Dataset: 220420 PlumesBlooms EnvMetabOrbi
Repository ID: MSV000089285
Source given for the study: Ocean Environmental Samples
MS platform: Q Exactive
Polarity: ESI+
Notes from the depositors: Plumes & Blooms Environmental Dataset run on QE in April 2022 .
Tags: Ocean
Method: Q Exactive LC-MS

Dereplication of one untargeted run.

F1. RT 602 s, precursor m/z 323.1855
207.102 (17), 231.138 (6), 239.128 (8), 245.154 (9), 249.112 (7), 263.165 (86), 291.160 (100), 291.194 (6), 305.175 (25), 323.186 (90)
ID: Composition C18H27O5+; not identified further. Estimated probability 1.00.

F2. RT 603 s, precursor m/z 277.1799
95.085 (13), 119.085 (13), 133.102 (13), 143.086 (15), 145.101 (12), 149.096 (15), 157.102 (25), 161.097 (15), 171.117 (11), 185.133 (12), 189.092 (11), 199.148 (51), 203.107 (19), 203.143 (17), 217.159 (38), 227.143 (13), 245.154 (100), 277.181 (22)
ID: Assigned ions: 245.154 C16H21O2+, 217.159 C15H21O+, 203.143 C14H19O+, 203.107 C13H15O2+, 199.148 C15H19+, 157.102 C12H13+. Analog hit: 12,15-dihydroxy-7-methyl-8-oxabicyclo[11.3.0]hexadeca-2,10-dien-9-one | CC1CCCC=CC2CC(O)CC2C(O)C=CC(=O)O1 | [M+H-H2O]+ | delta +14.0157 | +CH2. That gives C17H25O3+. The link is tentative.

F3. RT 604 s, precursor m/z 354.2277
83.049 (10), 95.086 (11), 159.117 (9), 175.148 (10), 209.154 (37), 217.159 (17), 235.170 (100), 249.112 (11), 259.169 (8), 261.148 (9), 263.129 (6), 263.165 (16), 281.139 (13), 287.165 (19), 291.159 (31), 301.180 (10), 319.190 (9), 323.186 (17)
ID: Assigned ions: 323.186 C18H27O5+, 291.159 C17H23O4+, 287.165 C18H23O3+, 235.170 C15H23O2+, 217.159 C15H21O+, 209.154 C13H21O2+. C19H32NO5+; most likely C19H28O5 as [M+NH4]+. No structure assigned. Estimated probability 0.97.

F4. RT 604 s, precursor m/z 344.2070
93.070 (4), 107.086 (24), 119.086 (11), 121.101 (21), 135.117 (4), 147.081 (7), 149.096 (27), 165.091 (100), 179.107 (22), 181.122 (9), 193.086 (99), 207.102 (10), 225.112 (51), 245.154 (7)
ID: Fragments: 225.112 C12H17O4+, 165.091 C10H13O2+, 149.096 C10H13O+, 107.086 C8H11+. C17H30NO6+; most likely C17H26O6 as [M+NH4]+. No structure assigned. Estimated probability 0.98.

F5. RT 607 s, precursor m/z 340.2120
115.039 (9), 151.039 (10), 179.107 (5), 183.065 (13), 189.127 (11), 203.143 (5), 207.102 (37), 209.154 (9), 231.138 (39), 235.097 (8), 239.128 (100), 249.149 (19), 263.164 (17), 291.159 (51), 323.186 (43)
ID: Fragment formulas: 291.159 C17H23O4+, 239.128 C13H19O4+. C18H30NO5+; most likely C18H26O5 as [M+NH4]+. No structure assigned. Estimated probability 0.99.

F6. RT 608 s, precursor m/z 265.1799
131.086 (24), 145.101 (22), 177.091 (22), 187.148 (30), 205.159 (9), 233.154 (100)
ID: Peaks explained: 233.154 C15H21O2+, 187.148 C14H19+. Composition C16H25O3+; not identified further. Estimated probability 1.00.

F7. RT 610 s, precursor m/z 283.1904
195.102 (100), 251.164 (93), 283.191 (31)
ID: C16H27O4+; most likely C16H26O4 as [M+H]+. No structure assigned. Estimated probability 0.96.

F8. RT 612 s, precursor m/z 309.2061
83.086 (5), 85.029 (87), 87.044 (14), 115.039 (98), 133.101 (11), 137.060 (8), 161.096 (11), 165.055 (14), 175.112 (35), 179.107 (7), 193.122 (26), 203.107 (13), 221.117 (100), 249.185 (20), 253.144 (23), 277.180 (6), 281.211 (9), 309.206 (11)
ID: Fragments: 221.117 C13H17O3+, 175.112 C12H15O+, 115.039 C5H7O3+, 85.029 C4H5O2+. Composition C18H29O4+; not identified further. Estimated probability 0.97.

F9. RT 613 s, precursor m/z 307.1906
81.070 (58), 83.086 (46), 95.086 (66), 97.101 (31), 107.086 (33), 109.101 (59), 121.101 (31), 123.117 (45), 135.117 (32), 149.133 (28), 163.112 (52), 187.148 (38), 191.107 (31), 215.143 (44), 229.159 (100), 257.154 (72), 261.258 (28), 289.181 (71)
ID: Assigned ions: 257.154 C17H21O2+, 229.159 C16H21O+. Composition C18H27O4+; not identified further. Estimated probability 1.00.

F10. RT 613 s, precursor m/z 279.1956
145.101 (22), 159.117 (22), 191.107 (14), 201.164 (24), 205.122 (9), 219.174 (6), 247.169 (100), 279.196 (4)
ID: Fragment formulas: 247.169 C16H23O2+, 205.122 C13H17O2+, 201.164 C15H21+, 191.107 C12H15O2+, 159.117 C12H15+, 145.101 C11H13+. Composition C17H27O3+; not identified further. Estimated probability 1.00.

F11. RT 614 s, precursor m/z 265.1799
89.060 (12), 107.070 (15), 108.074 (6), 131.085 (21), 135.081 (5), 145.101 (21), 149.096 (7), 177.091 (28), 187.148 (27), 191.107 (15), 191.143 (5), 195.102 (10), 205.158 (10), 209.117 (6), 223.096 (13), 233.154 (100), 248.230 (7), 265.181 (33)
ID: Main product ions: 233.154 C15H21O2+, 187.148 C14H19+, 177.091 C11H13O2+. Composition C16H25O3+; not identified further. Estimated probability 1.00.

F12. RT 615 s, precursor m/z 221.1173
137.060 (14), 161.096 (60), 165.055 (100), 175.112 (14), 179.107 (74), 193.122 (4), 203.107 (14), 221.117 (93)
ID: Main product ions: 203.107 C13H15O2+, 179.107 C11H15O2+, 175.112 C12H15O+, 165.055 C9H9O3+, 161.096 C11H13O+, 137.060 C8H9O2+. Composition C13H17O3+; not identified further. Estimated probability 1.00.

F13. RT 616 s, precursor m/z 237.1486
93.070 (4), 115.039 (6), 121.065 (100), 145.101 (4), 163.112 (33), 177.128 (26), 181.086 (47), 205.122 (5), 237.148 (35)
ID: Fragments: 181.086 C10H13O3+, 121.065 C8H9O+. Composition C14H21O3+; not identified further. Estimated probability 0.99.

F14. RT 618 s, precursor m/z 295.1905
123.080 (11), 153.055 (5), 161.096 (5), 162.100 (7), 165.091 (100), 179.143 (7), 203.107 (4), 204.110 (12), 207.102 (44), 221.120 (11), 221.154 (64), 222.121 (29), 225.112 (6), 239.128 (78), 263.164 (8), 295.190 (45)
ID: Peaks explained: 239.128 C13H19O4+, 221.154 C14H21O2+, 207.102 C12H15O3+, 165.091 C10H13O2+. C17H27O4+; most likely C17H26O4 as [M+H]+. No structure assigned. Estimated probability 0.93.

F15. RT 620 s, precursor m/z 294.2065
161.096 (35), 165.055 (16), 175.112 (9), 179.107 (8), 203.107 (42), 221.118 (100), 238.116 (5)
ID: Peaks explained: 221.118 C13H17O3+, 161.096 C11H13O+. Composition C17H28NO3+; not identified further. Class: Benzene and substituted derivatives. Estimated probability 1.00.

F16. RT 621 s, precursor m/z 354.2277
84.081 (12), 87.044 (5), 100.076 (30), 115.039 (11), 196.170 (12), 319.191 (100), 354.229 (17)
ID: Main product ions: 319.191 C19H27O4+, 196.170 C12H22NO+, 115.039 C5H7O3+. Ion formula probably C19H32NO5+. Estimated probability 0.72.

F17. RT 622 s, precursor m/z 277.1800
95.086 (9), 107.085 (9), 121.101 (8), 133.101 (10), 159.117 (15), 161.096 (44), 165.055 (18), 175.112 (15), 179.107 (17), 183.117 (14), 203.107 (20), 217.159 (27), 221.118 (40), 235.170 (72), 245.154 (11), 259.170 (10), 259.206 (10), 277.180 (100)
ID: Main product ions: 235.170 C15H23O2+, 221.118 C13H17O3+, 161.096 C11H13O+. Composition C17H25O3+; not identified further. Estimated probability 1.00.

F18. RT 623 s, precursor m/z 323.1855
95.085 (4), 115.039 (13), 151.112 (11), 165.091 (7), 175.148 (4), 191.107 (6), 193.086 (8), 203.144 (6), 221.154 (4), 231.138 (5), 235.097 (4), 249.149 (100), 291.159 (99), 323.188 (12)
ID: Peaks explained: 291.159 C17H23O4+, 249.149 C15H21O3+. C18H27O5+; most likely C18H26O5 as [M+H]+. No structure assigned. Estimated probability 0.83.

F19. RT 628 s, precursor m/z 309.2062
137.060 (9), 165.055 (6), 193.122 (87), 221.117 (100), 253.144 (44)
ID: Fragment formulas: 253.144 C14H21O4+, 221.117 C13H17O3+, 193.122 C12H17O2+, 165.055 C9H9O3+, 137.060 C8H9O2+. Composition C18H29O4+; not identified further. Estimated probability 0.99.

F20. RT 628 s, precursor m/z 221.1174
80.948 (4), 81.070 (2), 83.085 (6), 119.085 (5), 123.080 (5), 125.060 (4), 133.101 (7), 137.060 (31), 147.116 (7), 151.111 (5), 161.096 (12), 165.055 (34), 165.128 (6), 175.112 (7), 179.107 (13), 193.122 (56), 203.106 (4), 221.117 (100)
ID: Main product ions: 193.122 C12H17O2+, 179.107 C11H15O2+, 165.055 C9H9O3+, 137.060 C8H9O2+. Composition C13H17O3+; not identified further. Estimated probability 1.00.

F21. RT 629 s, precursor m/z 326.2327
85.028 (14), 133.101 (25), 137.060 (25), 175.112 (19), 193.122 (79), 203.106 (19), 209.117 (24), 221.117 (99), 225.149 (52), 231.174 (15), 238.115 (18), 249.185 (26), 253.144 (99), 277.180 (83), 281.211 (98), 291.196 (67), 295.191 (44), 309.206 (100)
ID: Fragments: 309.206 C18H29O4+, 253.144 C14H21O4+. C18H32NO4+; most likely C18H28O4 as [M+NH4]+. No structure assigned. Estimated probability 0.91.

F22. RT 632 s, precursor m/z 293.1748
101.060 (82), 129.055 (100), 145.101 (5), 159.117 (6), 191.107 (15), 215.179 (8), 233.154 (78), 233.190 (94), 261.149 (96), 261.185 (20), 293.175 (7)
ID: Main product ions: 261.149 C16H21O3+, 233.154 C15H21O2+, 215.179 C16H23+, 191.107 C12H15O2+, 129.055 C6H9O3+, 101.060 C5H9O2+. Composition C17H25O4+; not identified further. Estimated probability 1.00.

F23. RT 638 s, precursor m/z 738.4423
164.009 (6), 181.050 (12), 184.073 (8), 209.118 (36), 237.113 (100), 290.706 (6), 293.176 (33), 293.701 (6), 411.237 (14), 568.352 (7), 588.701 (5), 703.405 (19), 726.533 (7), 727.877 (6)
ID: Unassigned.

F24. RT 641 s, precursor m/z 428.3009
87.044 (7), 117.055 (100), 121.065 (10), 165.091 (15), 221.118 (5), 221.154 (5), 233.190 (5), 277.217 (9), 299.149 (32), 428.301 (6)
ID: Fragment formulas: 299.149 C15H23O6+, 277.217 C18H29O2+, 165.091 C10H13O2+, 121.065 C8H9O+, 117.055 C5H9O3+, 87.044 C4H7O2+. C23H42NO6+; most likely C23H38O6 as [M+NH4]+. No structure assigned. Class: Benzene and substituted derivatives. Estimated probability 0.99.
Possible structures for C23H38O6 [M+NH4]+ (probability): 20% COC(=O)COCCOCCOCCOc1ccc(C(C)(C)CC(C)(C)C)cc1 (in silico); 4% CCCCCCCCc1ccc(OCCOCCOCCOCC(=O)OC)cc1; 76% something else

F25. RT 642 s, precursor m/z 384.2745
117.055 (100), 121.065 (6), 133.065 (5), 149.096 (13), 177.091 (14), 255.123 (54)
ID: Fragments: 255.123 C13H19O5+, 177.091 C11H13O2+, 149.096 C10H13O+, 117.055 C5H9O3+. Composition C21H38NO5+; not identified further. Class: Benzene and substituted derivatives. Estimated probability 1.00.

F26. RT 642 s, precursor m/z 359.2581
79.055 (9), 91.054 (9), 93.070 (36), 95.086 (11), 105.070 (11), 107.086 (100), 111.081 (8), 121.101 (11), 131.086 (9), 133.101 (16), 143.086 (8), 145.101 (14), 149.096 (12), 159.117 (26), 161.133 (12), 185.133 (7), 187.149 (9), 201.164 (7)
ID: Fragments: 159.117 C12H15+, 133.101 C10H13+, 107.086 C8H11+, 93.070 C7H9+. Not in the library, but it fragments like Bufalin (CC12CCC(O)CC1CCC1C2CCC2(C)C(c3ccc(=O)oc3)CCC12O) offset by -27.9949 = -CO. So [M+H]+ of C23H34O3. The link is tentative.

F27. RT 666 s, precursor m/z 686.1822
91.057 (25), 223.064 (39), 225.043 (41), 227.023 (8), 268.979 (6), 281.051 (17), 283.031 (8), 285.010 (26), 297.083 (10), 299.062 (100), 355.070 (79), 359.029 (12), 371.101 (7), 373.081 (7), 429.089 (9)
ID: No confident match or formula.

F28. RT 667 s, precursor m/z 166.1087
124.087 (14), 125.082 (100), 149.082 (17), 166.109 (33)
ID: Fragments: 149.082 C7H9N4+, 125.082 C5H9N4+, 124.087 C6H10N3+. Composition C7H12N5+; not identified further. Estimated probability 1.00.

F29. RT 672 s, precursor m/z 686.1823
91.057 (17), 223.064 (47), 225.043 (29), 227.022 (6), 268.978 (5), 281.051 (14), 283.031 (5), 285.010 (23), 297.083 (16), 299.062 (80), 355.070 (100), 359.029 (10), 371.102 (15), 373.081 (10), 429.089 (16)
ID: Unknown.
